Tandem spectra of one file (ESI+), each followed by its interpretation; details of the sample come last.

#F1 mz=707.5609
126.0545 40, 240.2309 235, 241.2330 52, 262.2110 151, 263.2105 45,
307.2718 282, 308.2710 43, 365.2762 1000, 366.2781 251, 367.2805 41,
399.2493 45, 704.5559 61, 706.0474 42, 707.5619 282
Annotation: The ion is C38H76N4NaO6+. Class: Carboxylic acids and derivatives. Estimated probability 0.98. RT = 280 s.
Annotated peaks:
240.2309 C15H30NO+
262.2110 C12H28N3O3+
707.5619 C38H76N4NaO6+ precursor

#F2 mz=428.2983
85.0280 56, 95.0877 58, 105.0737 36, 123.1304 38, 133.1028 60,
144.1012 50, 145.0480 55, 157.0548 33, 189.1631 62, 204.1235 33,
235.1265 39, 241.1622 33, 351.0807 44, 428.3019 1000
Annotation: acylcarnitine; CAR 16:2;O2; C23H41NO6; [M+H]+. RT = 251 s.
Annotated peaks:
85.0280 C4H5O2+
133.1028 C10H13+
144.1012 C7H14NO2+
145.0480 C6H9O4+
189.1631 C14H21+
204.1235 C9H18NO4+
428.3019 C23H42NO6+ precursor

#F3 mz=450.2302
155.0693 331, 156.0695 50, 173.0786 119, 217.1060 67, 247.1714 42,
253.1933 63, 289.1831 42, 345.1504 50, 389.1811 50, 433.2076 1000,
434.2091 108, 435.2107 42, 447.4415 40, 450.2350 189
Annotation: C20H36NO10+; most likely C20H32O10 as [M+NH4]+. No structure assigned. Class: Carboxylic acids and derivatives. Estimated probability 0.92. RT = 246 s.
Annotated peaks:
155.0693 C8H11O3+
217.1060 C10H17O5+
247.1714 C16H23O2+
253.1933 C19H25+
289.1831 C18H25O3+
389.1811 C18H29O9+
433.2076 C20H33O10+
450.2350 C20H36NO10+ precursor
Chance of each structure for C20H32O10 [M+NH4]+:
1,4,7,14,17,20-hexaoxacyclohexacosane-8,13,21,26-tetrone, O=C1CCCCC(=O)OCCOCCOC(=O)CCCCC(=O)OCCOCCO1 0.50
not listed 0.50

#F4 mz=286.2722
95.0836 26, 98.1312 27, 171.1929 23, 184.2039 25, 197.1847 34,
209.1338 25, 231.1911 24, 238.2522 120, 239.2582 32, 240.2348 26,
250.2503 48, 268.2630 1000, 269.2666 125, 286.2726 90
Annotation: C17H36NO2+; most likely C17H35NO2 as [M+H]+. No structure assigned. Estimated probability 0.95. RT = 307 s.
Annotated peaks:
238.2522 C16H32N+
250.2503 C17H32N+
268.2630 C17H34NO+
286.2726 C17H36NO2+ precursor

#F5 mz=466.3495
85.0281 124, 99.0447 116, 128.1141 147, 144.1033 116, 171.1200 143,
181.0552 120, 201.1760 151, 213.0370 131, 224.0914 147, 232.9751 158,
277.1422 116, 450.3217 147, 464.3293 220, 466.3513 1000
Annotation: [M+H]+ of CAR 20:3;O, C27H47NO5 (rule-based lipid annotation). RT = 302 s.
Annotated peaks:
85.0281 C4H5O2+
99.0447 C5H7O2+
144.1033 C7H14NO2+
224.0914 C11H14NO4+
450.3217 C26H44NO5+
466.3513 C27H48NO5+ precursor

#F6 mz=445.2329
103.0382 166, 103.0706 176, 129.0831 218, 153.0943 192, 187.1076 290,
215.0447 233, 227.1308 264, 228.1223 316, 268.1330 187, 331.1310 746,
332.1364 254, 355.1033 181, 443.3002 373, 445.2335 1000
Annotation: Not annotated. RT = 216 s

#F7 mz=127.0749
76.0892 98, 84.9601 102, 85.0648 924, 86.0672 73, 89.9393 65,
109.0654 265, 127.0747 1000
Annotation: The ion is C7H11O2+. Estimated probability 1.00. RT = 157 s.
Annotated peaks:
85.0648 C5H9O+
109.0654 C7H9O+
127.0747 C7H11O2+ precursor

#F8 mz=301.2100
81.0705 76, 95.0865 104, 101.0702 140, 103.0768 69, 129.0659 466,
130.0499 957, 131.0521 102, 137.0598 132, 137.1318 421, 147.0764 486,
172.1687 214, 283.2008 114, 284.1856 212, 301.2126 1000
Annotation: C15H29N2O4+; most likely C15H28N2O4 as [M+H]+. No structure assigned. Class: Carboxylic acids and derivatives. Estimated probability 0.94. RT = 244 s.
Annotated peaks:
81.0705 C6H9+
95.0865 C7H11+
101.0702 C4H9N2O+
103.0768 C5H11O2+
129.0659 C5H9N2O2+
130.0499 C5H8NO3+
137.0598 C8H9O2+
137.1318 C10H17+
147.0764 C5H11N2O3+
172.1687 C10H22NO+
283.2008 C15H27N2O3+
284.1856 C15H26NO4+
301.2126 C15H29N2O4+ precursor
Chance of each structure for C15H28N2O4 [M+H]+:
Gln-C10:0, CCCCCCCCCC(=O)NC(CCC(N)=O)C(=O)O 0.30
not listed 0.70

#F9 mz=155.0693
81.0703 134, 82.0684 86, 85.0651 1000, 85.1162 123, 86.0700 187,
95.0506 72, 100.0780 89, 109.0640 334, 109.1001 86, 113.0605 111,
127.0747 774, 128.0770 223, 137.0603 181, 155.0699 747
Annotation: The ion is C8H11O3+. Estimated probability 1.00. RT = 157 s.
Annotated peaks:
81.0703 C6H9+
85.0651 C5H9O+
95.0506 C6H7O+
109.0640 C7H9O+
113.0605 C6H9O2+
127.0747 C7H11O2+
137.0603 C8H9O2+
155.0699 C8H11O3+ precursor

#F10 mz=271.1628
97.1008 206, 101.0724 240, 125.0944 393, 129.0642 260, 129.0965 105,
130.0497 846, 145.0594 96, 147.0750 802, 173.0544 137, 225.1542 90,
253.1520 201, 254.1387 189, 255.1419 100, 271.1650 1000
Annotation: The ion is C13H23N2O4+. Estimated probability 1.00. RT = 184 s.
Annotated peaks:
97.1008 C7H13+
101.0724 C4H9N2O+
125.0944 C8H13O+
129.0642 C5H9N2O2+
130.0497 C5H8NO3+
145.0594 C5H9N2O3+
147.0750 C5H11N2O3+
173.0544 C6H9N2O4+
253.1520 C13H21N2O3+
254.1387 C13H20NO4+
271.1650 C13H23N2O4+ precursor

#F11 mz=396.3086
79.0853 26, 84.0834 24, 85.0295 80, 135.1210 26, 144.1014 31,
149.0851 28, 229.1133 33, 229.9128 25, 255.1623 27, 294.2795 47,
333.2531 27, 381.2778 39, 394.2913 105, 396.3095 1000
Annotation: CAR 16:2, C23H41NO4, [M+H]+; acylcarnitine by its class-specific fragments. RT = 327 s.
Annotated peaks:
85.0295 C4H5O2+
144.1014 C7H14NO2+
255.1623 C14H23O4+
294.2795 C19H36NO+
396.3095 C23H42NO4+ precursor

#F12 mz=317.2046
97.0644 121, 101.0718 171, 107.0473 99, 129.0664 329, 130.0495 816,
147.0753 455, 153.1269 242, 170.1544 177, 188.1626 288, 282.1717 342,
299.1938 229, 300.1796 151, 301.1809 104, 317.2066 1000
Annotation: C15H29N2O5+; most likely C15H28N2O5 as [M+H]+. No structure assigned. Class: Carboxylic acids and derivatives. Estimated probability 0.94. RT = 220 s.
Annotated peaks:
97.0644 C6H9O+
101.0718 C4H9N2O+
107.0473 C7H7O+
129.0664 C5H9N2O2+
130.0495 C5H8NO3+
147.0753 C5H11N2O3+
153.1269 C10H17O+
170.1544 C10H20NO+
188.1626 C10H22NO2+
282.1717 C15H24NO4+
299.1938 C15H27N2O4+
300.1796 C15H26NO5+
317.2066 C15H29N2O5+ precursor
Chance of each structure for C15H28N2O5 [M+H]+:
3-hydroxydecanoyl glutamine, CCCCCCCC(O)CC(=O)NC(CCC(N)=O)C(=O)O (in silico) 0.09
NC(=O)CCC(NC(=O)CCCCCCCCCO)C(=O)O (in silico) 0.04
not listed 0.87

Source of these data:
Sample origin: Homo sapiens
MS platform: maXis
Sample: material: skin swab, armpit; method: reverse phase C18, positive ESI, Maxis Impact II; clinical group: healthy; time: Week 3
Study: Lululemon clothes study
